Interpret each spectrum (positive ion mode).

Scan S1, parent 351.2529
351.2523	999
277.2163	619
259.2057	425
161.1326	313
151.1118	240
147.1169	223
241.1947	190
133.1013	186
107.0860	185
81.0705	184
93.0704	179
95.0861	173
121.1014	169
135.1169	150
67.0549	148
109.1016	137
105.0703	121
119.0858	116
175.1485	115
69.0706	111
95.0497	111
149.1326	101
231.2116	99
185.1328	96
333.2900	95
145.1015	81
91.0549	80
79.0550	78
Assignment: The ion is C21H35O4+. Eluted at 10.9 min.
Peak assignments: 67.0549 = C5H7+; 69.0706 = C5H9+; 79.0550 = C6H7+; 81.0705 = C6H9+; 91.0549 = C7H7+; 93.0704 = C7H9+; 95.0497 = C6H7O+; 95.0861 = C7H11+; 105.0703 = C8H9+; 107.0860 = C8H11+; 109.1016 = C8H13+; 119.0858 = C9H11+; 121.1014 = C9H13+; 133.1013 = C10H13+; 135.1169 = C10H15+; 145.1015 = C11H13+; 147.1169 = C11H15+; 149.1326 = C11H17+; 151.1118 = C10H15O+; 161.1326 = C12H17+; 175.1485 = C13H19+; 185.1328 = C14H17+; 231.2116 = C17H27+; 241.1947 = C18H25+; 259.2057 = C18H27O+ (C3H8O3 lost); 277.2163 = C18H29O2+ (C3H6O2 lost); 351.2523 = C21H35O4+ (precursor)

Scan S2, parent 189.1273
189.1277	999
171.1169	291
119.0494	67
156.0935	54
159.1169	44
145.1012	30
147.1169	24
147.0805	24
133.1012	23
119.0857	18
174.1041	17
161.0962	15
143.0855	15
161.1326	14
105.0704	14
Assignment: The ion is C13H17O+. Eluted at 11.4 min.
Peak assignments: 105.0704 = C8H9+ (C5H8O lost); 119.0494 = C8H7O+ (C5H10 lost); 119.0857 = C9H11+ (C4H6O lost); 133.1012 = C10H13+ (C3H4O lost); 143.0855 = C11H11+ (C2H6O lost); 145.1012 = C11H13+ (C2H4O lost); 147.0805 = C10H11O+ (C3H6 lost); 147.1169 = C11H15+ (C2H2O lost); 156.0935 = C12H12+•; 159.1169 = C12H15+ (CH2O lost); 161.0962 = C11H13O+ (C2H4 lost); 161.1326 = C12H17+ (CO lost); 171.1169 = C13H15+ (H2O lost); 189.1277 = C13H17O+ (precursor)

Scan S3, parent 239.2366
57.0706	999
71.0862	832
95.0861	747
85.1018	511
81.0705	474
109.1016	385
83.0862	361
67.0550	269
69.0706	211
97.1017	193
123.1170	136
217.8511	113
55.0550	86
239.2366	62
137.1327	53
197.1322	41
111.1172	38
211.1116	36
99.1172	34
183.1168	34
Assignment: The ion is C16H31O+. Likely class: Fatty Acyls. Eluted at 11.6 min.
Peak assignments: 55.0550 = C4H7+; 57.0706 = C4H9+; 67.0550 = C5H7+; 69.0706 = C5H9+; 71.0862 = C5H11+; 81.0705 = C6H9+; 83.0862 = C6H11+; 85.1018 = C6H13+; 95.0861 = C7H11+; 97.1017 = C7H13+; 109.1016 = C8H13+; 123.1170 = C9H15+; 137.1327 = C10H17+; 239.2366 = C16H31O+ (precursor)

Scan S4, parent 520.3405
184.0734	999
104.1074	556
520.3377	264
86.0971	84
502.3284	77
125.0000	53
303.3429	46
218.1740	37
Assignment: Lipid: LPC 18:2 (C26H50NO7P, [M+H]+). Eluted at 11.5 min.
Peak assignments: 86.0971 = C5H12N+; 104.1074 = C5H14NO+; 125.0000 = C2H6O4P+; 184.0734 = C5H15NO4P+; 520.3377 = C26H51NO7P+ (precursor)

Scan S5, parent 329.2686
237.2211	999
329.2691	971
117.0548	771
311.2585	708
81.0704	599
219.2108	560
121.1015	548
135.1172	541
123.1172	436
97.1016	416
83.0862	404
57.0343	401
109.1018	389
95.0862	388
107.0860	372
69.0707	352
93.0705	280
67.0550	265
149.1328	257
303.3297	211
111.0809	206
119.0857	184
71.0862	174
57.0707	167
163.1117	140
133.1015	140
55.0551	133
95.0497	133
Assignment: [M+H]+ of MG 16:1, C19H36O4. Eluted at 11.2 min.
Peak assignments: 55.0551 = C4H7+; 57.0343 = C3H5O+; 57.0707 = C4H9+; 67.0550 = C5H7+; 69.0707 = C5H9+; 71.0862 = C5H11+; 81.0704 = C6H9+; 83.0862 = C6H11+; 93.0705 = C7H9+; 95.0497 = C6H7O+; 95.0862 = C7H11+; 97.1016 = C7H13+; 107.0860 = C8H11+; 109.1018 = C8H13+; 111.0809 = C7H11O+; 117.0548 = C5H9O3+; 119.0857 = C9H11+; 121.1015 = C9H13+; 123.1172 = C9H15+; 133.1015 = C10H13+; 135.1172 = C10H15+; 149.1328 = C11H17+; 163.1117 = C11H15O+; 219.2108 = C16H27+; 237.2211 = C16H29O+ (C3H8O3 lost); 311.2585 = C19H35O3+ (H2O lost); 329.2691 = C19H37O4+ (precursor)

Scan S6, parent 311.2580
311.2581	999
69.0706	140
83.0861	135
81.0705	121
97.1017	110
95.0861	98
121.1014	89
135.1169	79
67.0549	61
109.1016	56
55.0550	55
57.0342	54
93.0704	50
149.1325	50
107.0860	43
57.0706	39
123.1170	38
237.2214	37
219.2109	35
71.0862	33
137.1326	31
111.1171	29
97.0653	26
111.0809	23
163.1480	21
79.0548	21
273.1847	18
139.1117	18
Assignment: The ion is C19H35O3+. Likely class: Glycerolipids. May be an in-source fragment of S5. Eluted at 11.2 min.
Peak assignments: 55.0550 = C4H7+; 57.0342 = C3H5O+; 57.0706 = C4H9+; 67.0549 = C5H7+; 69.0706 = C5H9+; 71.0862 = C5H11+; 79.0548 = C6H7+; 81.0705 = C6H9+; 83.0861 = C6H11+; 93.0704 = C7H9+; 95.0861 = C7H11+; 97.0653 = C6H9O+; 97.1017 = C7H13+; 107.0860 = C8H11+; 109.1016 = C8H13+; 111.0809 = C7H11O+; 111.1171 = C8H15+; 121.1014 = C9H13+; 123.1170 = C9H15+; 135.1169 = C10H15+; 137.1326 = C10H17+; 139.1117 = C9H15O+; 149.1325 = C11H17+; 163.1480 = C12H19+; 219.2109 = C16H27+ (C3H8O3 lost); 237.2214 = C16H29O+ (C3H6O2 lost); 311.2581 = C19H35O3+ (precursor)

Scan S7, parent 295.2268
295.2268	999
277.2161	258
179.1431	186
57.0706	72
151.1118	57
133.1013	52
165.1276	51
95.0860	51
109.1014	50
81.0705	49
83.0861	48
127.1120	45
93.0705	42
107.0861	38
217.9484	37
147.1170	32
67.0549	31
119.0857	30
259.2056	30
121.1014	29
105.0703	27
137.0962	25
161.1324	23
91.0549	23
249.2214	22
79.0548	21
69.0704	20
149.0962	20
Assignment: C18H31O3+; most likely C18H30O3 as [M+H]+. No structure assigned. Eluted at 11.7 min.
Peak assignments: 57.0706 = C4H9+; 67.0549 = C5H7+; 69.0704 = C5H9+; 79.0548 = C6H7+; 81.0705 = C6H9+; 83.0861 = C6H11+; 91.0549 = C7H7+; 93.0705 = C7H9+; 95.0860 = C7H11+; 105.0703 = C8H9+; 107.0861 = C8H11+; 109.1014 = C8H13+; 119.0857 = C9H11+; 121.1014 = C9H13+; 127.1120 = C8H15O+; 133.1013 = C10H13+; 137.0962 = C9H13O+; 147.1170 = C11H15+; 149.0962 = C10H13O+; 151.1118 = C10H15O+; 161.1324 = C12H17+; 165.1276 = C11H17O+; 179.1431 = C12H19O+; 249.2214 = C17H29O+ (CH2O2 lost); 259.2056 = C18H27O+ (2 H2O lost); 277.2161 = C18H29O2+ (H2O lost); 295.2268 = C18H31O3+ (precursor)

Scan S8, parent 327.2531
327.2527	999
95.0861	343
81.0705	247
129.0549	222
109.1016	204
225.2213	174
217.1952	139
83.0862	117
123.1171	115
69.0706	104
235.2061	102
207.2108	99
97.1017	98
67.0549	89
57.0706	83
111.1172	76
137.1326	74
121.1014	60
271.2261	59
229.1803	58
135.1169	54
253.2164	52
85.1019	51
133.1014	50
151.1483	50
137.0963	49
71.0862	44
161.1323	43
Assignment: The ion is C19H35O4+. Eluted at 10.9 min.
Peak assignments: 57.0706 = C4H9+; 67.0549 = C5H7+; 69.0706 = C5H9+; 71.0862 = C5H11+; 81.0705 = C6H9+; 83.0862 = C6H11+; 85.1019 = C6H13+; 95.0861 = C7H11+; 97.1017 = C7H13+; 109.1016 = C8H13+; 111.1172 = C8H15+; 121.1014 = C9H13+; 123.1171 = C9H15+; 129.0549 = C6H9O3+; 133.1014 = C10H13+; 135.1169 = C10H15+; 137.0963 = C9H13O+; 137.1326 = C10H17+; 151.1483 = C11H19+; 161.1323 = C12H17+; 207.2108 = C15H27+; 217.1952 = C16H25+; 225.2213 = C15H29O+; 229.1803 = C13H25O3+ (C6H10O lost); 235.2061 = C16H27O+ (C3H8O3 lost); 253.2164 = C16H29O2+ (C3H6O2 lost); 327.2527 = C19H35O4+ (precursor)

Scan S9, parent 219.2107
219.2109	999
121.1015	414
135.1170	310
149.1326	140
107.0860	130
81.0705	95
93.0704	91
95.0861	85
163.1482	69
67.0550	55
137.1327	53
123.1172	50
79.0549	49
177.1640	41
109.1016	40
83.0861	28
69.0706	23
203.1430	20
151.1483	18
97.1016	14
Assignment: The ion is C16H27+. May be an in-source fragment. Eluted at 11.1 min.
Peak assignments: 67.0550 = C5H7+; 69.0706 = C5H9+; 79.0549 = C6H7+; 81.0705 = C6H9+; 83.0861 = C6H11+; 93.0704 = C7H9+; 95.0861 = C7H11+; 107.0860 = C8H11+; 109.1016 = C8H13+; 121.1015 = C9H13+ (C7H14 lost); 123.1172 = C9H15+ (C7H12 lost); 135.1170 = C10H15+ (C6H12 lost); 137.1327 = C10H17+ (C6H10 lost); 149.1326 = C11H17+ (C5H10 lost); 151.1483 = C11H19+ (C5H8 lost); 163.1482 = C12H19+ (C4H8 lost); 177.1640 = C13H21+ (C3H6 lost); 219.2109 = C16H27+ (precursor)

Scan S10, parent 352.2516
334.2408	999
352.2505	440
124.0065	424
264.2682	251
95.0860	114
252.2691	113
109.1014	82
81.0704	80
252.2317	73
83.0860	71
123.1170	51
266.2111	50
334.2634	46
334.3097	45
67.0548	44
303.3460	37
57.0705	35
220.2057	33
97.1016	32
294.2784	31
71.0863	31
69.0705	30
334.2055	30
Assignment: C17H38NO4S+; most likely C17H37NO4S as [M+H]+. No structure assigned. Likely class: Organic sulfonic acids and derivatives. Eluted at 11.2 min.
Chance of each structure for C17H37NO4S [M+H]+: 0.30 Capnine, CC(C)CCCCCCCCCCCC(O)C(N)CS(=O)(=O)O; 0.08 CCCCCCCCCCCCCCC(O)C(N)CS(=O)(=O)O (in silico); 0.62 not listed
Peak assignments: 67.0548 = C5H7+; 81.0704 = C6H9+; 83.0860 = C6H11+; 95.0860 = C7H11+; 109.1014 = C8H13+; 123.1170 = C9H15+; 124.0065 = C2H6NO3S+; 252.2691 = C17H34N+ (H4O4S lost); 334.2408 = C17H36NO3S+ (H2O lost); 352.2505 = C17H38NO4S+ (precursor)

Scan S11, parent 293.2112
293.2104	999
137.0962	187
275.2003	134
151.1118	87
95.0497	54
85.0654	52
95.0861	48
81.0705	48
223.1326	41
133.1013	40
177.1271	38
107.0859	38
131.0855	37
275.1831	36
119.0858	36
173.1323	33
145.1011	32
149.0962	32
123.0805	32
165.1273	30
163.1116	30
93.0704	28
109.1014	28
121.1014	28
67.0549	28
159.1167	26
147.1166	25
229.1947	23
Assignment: The ion is C18H29O3+. Eluted at 11.3 min.
Peak assignments: 67.0549 = C5H7+; 81.0705 = C6H9+; 85.0654 = C5H9O+; 93.0704 = C7H9+; 95.0497 = C6H7O+; 95.0861 = C7H11+; 107.0859 = C8H11+; 109.1014 = C8H13+; 119.0858 = C9H11+; 121.1014 = C9H13+; 123.0805 = C8H11O+; 131.0855 = C10H11+; 133.1013 = C10H13+; 137.0962 = C9H13O+; 145.1011 = C11H13+; 147.1166 = C11H15+; 149.0962 = C10H13O+; 151.1118 = C10H15O+; 159.1167 = C12H15+; 163.1116 = C11H15O+; 165.1273 = C11H17O+; 173.1323 = C13H17+; 177.1271 = C12H17O+; 223.1326 = C13H19O3+ (C5H10 lost); 229.1947 = C17H25+ (CH2O2 + H2O lost); 275.2003 = C18H27O2+ (H2O lost); 293.2104 = C18H29O3+ (precursor)

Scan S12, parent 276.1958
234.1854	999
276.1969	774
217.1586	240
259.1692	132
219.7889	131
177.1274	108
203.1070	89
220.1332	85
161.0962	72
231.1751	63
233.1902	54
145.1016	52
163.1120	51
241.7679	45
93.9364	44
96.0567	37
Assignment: The ion is C17H26NO2+. Eluted at 11.4 min.
Peak assignments: 145.1016 = C11H13+; 161.0962 = C11H13O+; 163.1120 = C11H15O+; 177.1274 = C12H17O+ (C5H9NO lost); 203.1070 = C13H15O2+ (C4H11N lost); 217.1586 = C15H21O+ (C2H5NO lost); 220.1332 = C13H18NO2+ (C4H8 lost); 231.1751 = C16H23O+ (CH3NO lost); 233.1902 = C16H25O+ (HNCO lost); 234.1854 = C15H24NO+ (C2H2O lost); 259.1692 = C17H23O2+ (NH3 lost); 276.1969 = C17H26NO2+ (precursor)

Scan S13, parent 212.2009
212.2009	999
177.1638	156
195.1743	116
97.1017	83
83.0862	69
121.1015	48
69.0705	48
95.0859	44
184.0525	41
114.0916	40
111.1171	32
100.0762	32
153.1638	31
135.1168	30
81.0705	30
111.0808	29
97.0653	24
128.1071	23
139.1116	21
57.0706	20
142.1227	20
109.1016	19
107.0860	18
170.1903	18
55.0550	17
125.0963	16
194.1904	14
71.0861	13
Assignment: The ion is C13H26NO+. Eluted at 11.6 min.
Peak assignments: 55.0550 = C4H7+; 57.0706 = C4H9+; 69.0705 = C5H9+; 71.0861 = C5H11+; 81.0705 = C6H9+; 83.0862 = C6H11+; 95.0859 = C7H11+; 97.0653 = C6H9O+; 97.1017 = C7H13+; 100.0762 = C5H10NO+; 107.0860 = C8H11+; 109.1016 = C8H13+; 111.0808 = C7H11O+; 111.1171 = C8H15+; 114.0916 = C6H12NO+ (C7H14 lost); 125.0963 = C8H13O+ (C5H13N lost); 128.1071 = C7H14NO+ (C6H12 lost); 135.1168 = C10H15+ (C3H11NO lost); 139.1116 = C9H15O+ (C4H11N lost); 142.1227 = C8H16NO+ (C5H10 lost); 153.1638 = C11H21+ (C2H5NO lost); 170.1903 = C11H24N+ (C2H2O lost); 177.1638 = C13H21+ (H2O + NH3 lost); 194.1904 = C13H24N+ (H2O lost); 195.1743 = C13H23O+ (NH3 lost); 212.2009 = C13H26NO+ (precursor)

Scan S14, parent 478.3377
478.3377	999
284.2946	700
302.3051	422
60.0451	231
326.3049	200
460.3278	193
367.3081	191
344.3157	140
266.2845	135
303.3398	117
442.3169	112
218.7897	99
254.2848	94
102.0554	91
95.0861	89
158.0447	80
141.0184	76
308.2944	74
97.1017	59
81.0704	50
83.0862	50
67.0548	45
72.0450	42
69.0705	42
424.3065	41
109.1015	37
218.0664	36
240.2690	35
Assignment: C24H48NO8+; most likely C24H47NO8 as [M+H]+. No structure assigned. Eluted at 10.9 min.
Peak assignments: 60.0451 = C2H6NO+; 67.0548 = C5H7+; 69.0705 = C5H9+; 72.0450 = C3H6NO+; 81.0704 = C6H9+; 83.0862 = C6H11+; 95.0861 = C7H11+; 97.1017 = C7H13+; 102.0554 = C4H8NO2+; 109.1015 = C8H13+; 141.0184 = C6H5O4+; 158.0447 = C6H8NO4+; 218.0664 = C8H12NO6+; 240.2690 = C16H34N+; 254.2848 = C17H36N+; 266.2845 = C18H36N+; 284.2946 = C18H38NO+; 302.3051 = C18H40NO2+; 344.3157 = C20H42NO3+; 424.3065 = C24H42NO5+ (3 H2O lost); 442.3169 = C24H44NO6+ (2 H2O lost); 460.3278 = C24H46NO7+ (H2O lost); 478.3377 = C24H48NO8+ (precursor)

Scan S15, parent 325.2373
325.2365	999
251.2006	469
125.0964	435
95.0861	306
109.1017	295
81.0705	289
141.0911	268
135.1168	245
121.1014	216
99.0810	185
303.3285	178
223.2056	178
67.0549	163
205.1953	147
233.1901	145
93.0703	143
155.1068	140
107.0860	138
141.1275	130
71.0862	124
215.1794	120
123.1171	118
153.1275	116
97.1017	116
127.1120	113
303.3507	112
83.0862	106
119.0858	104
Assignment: The ion is C19H33O4+. Eluted at 11.2 min.
Peak assignments: 67.0549 = C5H7+; 71.0862 = C5H11+; 81.0705 = C6H9+; 83.0862 = C6H11+; 93.0703 = C7H9+; 95.0861 = C7H11+; 97.1017 = C7H13+; 99.0810 = C6H11O+; 107.0860 = C8H11+; 109.1017 = C8H13+; 119.0858 = C9H11+; 121.1014 = C9H13+; 123.1171 = C9H15+; 125.0964 = C8H13O+; 127.1120 = C8H15O+; 135.1168 = C10H15+; 141.0911 = C8H13O2+; 141.1275 = C9H17O+; 153.1275 = C10H17O+; 155.1068 = C9H15O2+; 205.1953 = C15H25+; 215.1794 = C16H23+; 223.2056 = C15H27O+; 233.1901 = C16H25O+ (C3H8O3 lost); 251.2006 = C16H27O2+ (C3H6O2 lost); 325.2365 = C19H33O4+ (precursor)

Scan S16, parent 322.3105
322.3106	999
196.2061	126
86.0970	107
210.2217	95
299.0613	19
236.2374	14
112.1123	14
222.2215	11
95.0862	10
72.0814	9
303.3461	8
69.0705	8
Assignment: Tentative composition C21H40NO+. Eluted at 11.5 min.
Peak assignments: 69.0705 = C5H9+; 72.0814 = C4H10N+; 86.0970 = C5H12N+; 95.0862 = C7H11+; 112.1123 = C7H14N+; 196.2061 = C13H26N+; 210.2217 = C14H28N+; 222.2215 = C15H28N+; 236.2374 = C16H30N+ (C5H10O lost); 322.3106 = C21H40NO+ (precursor)

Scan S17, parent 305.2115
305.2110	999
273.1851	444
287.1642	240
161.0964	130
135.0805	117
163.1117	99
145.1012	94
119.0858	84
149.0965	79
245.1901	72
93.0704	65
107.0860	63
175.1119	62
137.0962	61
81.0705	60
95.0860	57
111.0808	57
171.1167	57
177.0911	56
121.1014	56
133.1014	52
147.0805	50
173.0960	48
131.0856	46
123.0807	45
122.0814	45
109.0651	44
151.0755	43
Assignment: The ion is C19H29O3+. Eluted at 10.8 min.
Peak assignments: 81.0705 = C6H9+; 93.0704 = C7H9+; 95.0860 = C7H11+; 107.0860 = C8H11+; 109.0651 = C7H9O+; 111.0808 = C7H11O+; 119.0858 = C9H11+; 121.1014 = C9H13+; 123.0807 = C8H11O+; 131.0856 = C10H11+; 133.1014 = C10H13+; 135.0805 = C9H11O+; 137.0962 = C9H13O+; 145.1012 = C11H13+; 147.0805 = C10H11O+; 149.0965 = C10H13O+; 151.0755 = C9H11O2+; 161.0964 = C11H13O+; 163.1117 = C11H15O+; 171.1167 = C13H15+; 173.0960 = C12H13O+; 175.1119 = C12H15O+; 177.0911 = C11H13O2+; 245.1901 = C17H25O+ (C2H4O2 lost); 273.1851 = C18H25O2+ (CH4O lost); 305.2110 = C19H29O3+ (precursor)

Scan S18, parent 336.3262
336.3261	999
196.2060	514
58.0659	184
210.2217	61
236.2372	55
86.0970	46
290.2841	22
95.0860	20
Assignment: The ion is C22H42NO+. Eluted at 11.6 min.
Peak assignments: 58.0659 = C3H8N+; 86.0970 = C5H12N+; 196.2060 = C13H26N+; 210.2217 = C14H28N+; 236.2372 = C16H30N+; 290.2841 = C20H36N+ (C2H6O lost); 336.3261 = C22H42NO+ (precursor)

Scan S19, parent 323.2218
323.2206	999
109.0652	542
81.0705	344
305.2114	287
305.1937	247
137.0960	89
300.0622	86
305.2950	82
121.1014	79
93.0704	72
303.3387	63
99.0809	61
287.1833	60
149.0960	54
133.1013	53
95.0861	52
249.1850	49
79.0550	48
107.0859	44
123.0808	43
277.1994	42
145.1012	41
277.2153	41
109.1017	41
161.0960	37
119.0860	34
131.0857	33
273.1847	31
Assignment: The ion is C19H31O4+. Eluted at 11.0 min.
Peak assignments: 79.0550 = C6H7+; 81.0705 = C6H9+; 93.0704 = C7H9+; 95.0861 = C7H11+; 99.0809 = C6H11O+; 107.0859 = C8H11+; 109.0652 = C7H9O+; 109.1017 = C8H13+; 119.0860 = C9H11+; 121.1014 = C9H13+; 123.0808 = C8H11O+; 131.0857 = C10H11+; 133.1013 = C10H13+; 137.0960 = C9H13O+; 145.1012 = C11H13+; 149.0960 = C10H13O+; 161.0960 = C11H13O+; 249.1850 = C16H25O2+ (C3H6O2 lost); 273.1847 = C18H25O2+ (CH6O2 lost); 305.2114 = C19H29O3+ (H2O lost); 323.2206 = C19H31O4+ (precursor)

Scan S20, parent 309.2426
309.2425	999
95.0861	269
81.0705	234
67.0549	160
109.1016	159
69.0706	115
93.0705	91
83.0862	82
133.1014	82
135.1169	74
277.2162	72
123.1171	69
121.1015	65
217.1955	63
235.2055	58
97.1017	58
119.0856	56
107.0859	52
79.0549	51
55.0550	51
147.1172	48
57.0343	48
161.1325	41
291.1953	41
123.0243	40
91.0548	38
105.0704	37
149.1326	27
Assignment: The ion is C19H33O3+. Eluted at 11.5 min.
Peak assignments: 55.0550 = C4H7+; 57.0343 = C3H5O+; 67.0549 = C5H7+; 69.0706 = C5H9+; 79.0549 = C6H7+; 81.0705 = C6H9+; 83.0862 = C6H11+; 91.0548 = C7H7+; 93.0705 = C7H9+; 95.0861 = C7H11+; 97.1017 = C7H13+; 105.0704 = C8H9+; 107.0859 = C8H11+; 109.1016 = C8H13+; 119.0856 = C9H11+; 121.1015 = C9H13+; 123.1171 = C9H15+; 133.1014 = C10H13+; 135.1169 = C10H15+; 147.1172 = C11H15+; 149.1326 = C11H17+; 161.1325 = C12H17+; 217.1955 = C16H25+ (C3H8O3 lost); 235.2055 = C16H27O+ (C3H6O2 lost); 277.2162 = C18H29O2+ (CH4O lost); 309.2425 = C19H33O3+ (precursor)

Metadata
Listed for the study as a whole: Synechococcus, environmental samples
Instrument: Orbitrap QExactive HF
Preparation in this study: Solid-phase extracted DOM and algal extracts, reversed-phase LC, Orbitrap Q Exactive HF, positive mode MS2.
Study design: Interlaboratory comparison of LC-MS/MS analysis of marine dissolved organic matter and algal extracts. Samples include algal extract, a marine DOM mixture, and their mixtures at different ratios, with blanks and QC.
Sample metadata: material: algal extract
Title: DOM Interlab-LCMS 2021 - lab15
